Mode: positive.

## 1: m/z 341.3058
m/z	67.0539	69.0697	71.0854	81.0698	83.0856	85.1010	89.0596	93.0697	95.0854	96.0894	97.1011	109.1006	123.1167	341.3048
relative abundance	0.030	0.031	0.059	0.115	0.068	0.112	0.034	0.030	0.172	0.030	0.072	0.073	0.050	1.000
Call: Ion formula C21H41O3+; adduct and structure open. Likely class: Glycerolipids. Observed at 958 s.
Peak formulas, by exact mass: m/z 67.0539 C5H7+; m/z 69.0697 C5H9+; m/z 71.0854 C5H11+; m/z 81.0698 C6H9+; m/z 83.0856 C6H11+; m/z 85.1010 C6H13+; m/z 93.0697 C7H9+; m/z 95.0854 C7H11+; m/z 97.1011 C7H13+; m/z 109.1006 C8H13+; m/z 123.1167 C9H15+; m/z 341.3048 precursor

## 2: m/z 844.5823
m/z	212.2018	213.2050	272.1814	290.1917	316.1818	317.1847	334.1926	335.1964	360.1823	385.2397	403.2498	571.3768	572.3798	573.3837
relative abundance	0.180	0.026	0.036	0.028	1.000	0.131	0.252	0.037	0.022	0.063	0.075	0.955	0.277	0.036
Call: Unassigned. Observed at 1015 s.

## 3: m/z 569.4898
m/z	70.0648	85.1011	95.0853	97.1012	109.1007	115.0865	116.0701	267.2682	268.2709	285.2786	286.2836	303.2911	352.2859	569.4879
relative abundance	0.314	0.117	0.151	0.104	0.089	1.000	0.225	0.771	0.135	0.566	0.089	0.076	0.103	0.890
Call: C33H65N2O5+; most likely C33H64N2O5 as [M+H]+. No structure assigned. Likely class: Carboxylic acids and derivatives. Observed at 1039 s.
Structure candidates for C33H64N2O5 [M+H]+, most likely first: 5-amino-2-(8-dodecanoyloxyhexadecanoylamino)pentanoic acid, CCCCCCCCCCCC(=O)OC(CCCCCCCC)CCCCCCC(=O)NC(CCCN)C(=O)O 20%; CCCCCCCCCCCCCC(CC(=O)NC(CCCN)C(=O)O)OC(=O)CCCCCCCCCCC (in silico) 6%; CCCCCCCCCCCC(=O)OC(CCCCCCC)CCCCCCCC(=O)NC(CCCN)C(=O)O (in silico) 3%; not listed 71%
Peak formulas, by exact mass: m/z 70.0648 C4H8N+; m/z 85.1011 C6H13+; m/z 95.0853 C7H11+; m/z 97.1012 C7H13+; m/z 109.1007 C8H13+; m/z 115.0865 C5H11N2O+; m/z 116.0701 C5H10NO2+; m/z 267.2682 C18H35O+; m/z 285.2786 C18H37O2+; m/z 569.4879 precursor

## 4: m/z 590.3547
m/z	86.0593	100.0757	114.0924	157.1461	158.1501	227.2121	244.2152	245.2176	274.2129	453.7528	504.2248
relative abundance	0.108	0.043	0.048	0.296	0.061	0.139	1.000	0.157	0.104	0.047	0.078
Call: Unknown. Observed at 1121 s.

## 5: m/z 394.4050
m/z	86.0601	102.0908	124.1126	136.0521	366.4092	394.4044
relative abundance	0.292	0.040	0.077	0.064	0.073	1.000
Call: Ion formula C26H52NO+; adduct and structure open. Observed at 1179 s.
Structure candidates for C26H51NO [M+H]+, most likely first: N-docosyl-2-methylprop-2-enamide, C=C(C)C(=O)NCCCCCCCCCCCCCCCCCCCCCC 19%; 1-docosylpyrrolidin-2-one, CCCCCCCCCCCCCCCCCCCCCCN1CCCC1=O 6%; not listed 75%
Peak formulas, by exact mass: m/z 86.0601 C4H8NO+; m/z 102.0908 C5H12NO+; m/z 124.1126 C8H14N+; m/z 366.4092 C25H52N+; m/z 394.4044 precursor

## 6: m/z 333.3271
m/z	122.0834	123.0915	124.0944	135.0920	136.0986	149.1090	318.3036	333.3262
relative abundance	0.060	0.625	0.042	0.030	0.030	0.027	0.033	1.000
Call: Ion formula C22H41N2+; adduct and structure open. Observed at 1188 s.
Structure candidates for C22H41N2 [M]+, most likely first: N,N-dimethyl-1-pentadecylpyridin-1-ium-4-amine, CCCCCCCCCCCCCCC[n+]1ccc(N(C)C)cc1 30%; not listed 70%
Peak formulas, by exact mass: m/z 123.0915 C7H11N2+; m/z 135.0920 C8H11N2+; m/z 333.3262 precursor

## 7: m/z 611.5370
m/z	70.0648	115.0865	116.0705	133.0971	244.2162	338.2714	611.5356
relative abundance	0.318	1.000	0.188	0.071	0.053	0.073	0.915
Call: C36H71N2O5+; most likely C36H70N2O5 as [M+H]+. No structure assigned. Observed at 1192 s.
Structure candidates for C36H70N2O5 [M+H]+, most likely first: CCCCCCCCCCCCCCCC(=O)OC(CCCCCCC)CCCCCCC(=O)NC(CCCN)C(=O)O 9%; CCCCCCCCCCCCCCCC(=O)OC(CCCCCCCCCCCC)CC(=O)NC(CCCN)C(=O)O (in silico) 6%; not listed 85%
Peak formulas, by exact mass: m/z 70.0648 C4H8N+; m/z 115.0865 C5H11N2O+; m/z 116.0705 C5H10NO2+; m/z 133.0971 C5H13N2O2+; m/z 611.5356 precursor

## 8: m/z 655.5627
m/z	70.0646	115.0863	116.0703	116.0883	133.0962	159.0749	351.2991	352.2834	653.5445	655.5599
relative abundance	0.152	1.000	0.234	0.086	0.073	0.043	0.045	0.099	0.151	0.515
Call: C38H75N2O6+; most likely C38H74N2O6 as [M+H]+. No structure assigned. Observed at 1195 s.
Structure candidates for C38H74N2O6 [M+H]+, most likely first: CC(C)CCCCCCCCCCCC(O)CC(=O)OC(CCCCCCCCCCC(C)C)CC(=O)NC(CCCN)C(=O)O (in silico) 7%; CC(C)CCCCCCCCCCCC(O)CC(=O)NCCCC(NC(=O)CC(O)CCCCCCCCCCC(C)C)C(=O)O (in silico) 4%; not listed 89%
Peak formulas, by exact mass: m/z 70.0646 C4H8N+; m/z 115.0863 C5H11N2O+; m/z 116.0703 C5H10NO2+; m/z 133.0962 C5H13N2O2+; m/z 351.2991 C21H39N2O2+; m/z 352.2834 C21H38NO3+; m/z 655.5599 precursor

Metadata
Source: Burkholderia
Acquired on: impact
Preparation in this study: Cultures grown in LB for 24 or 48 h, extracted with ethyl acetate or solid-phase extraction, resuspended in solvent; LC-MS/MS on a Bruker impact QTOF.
Sample: strain: Burkholderia cenocepacia K56-2; genotype: wild type; extract: ethyl acetate; medium: LB
Dataset: Burkholderia trimethoprim LB
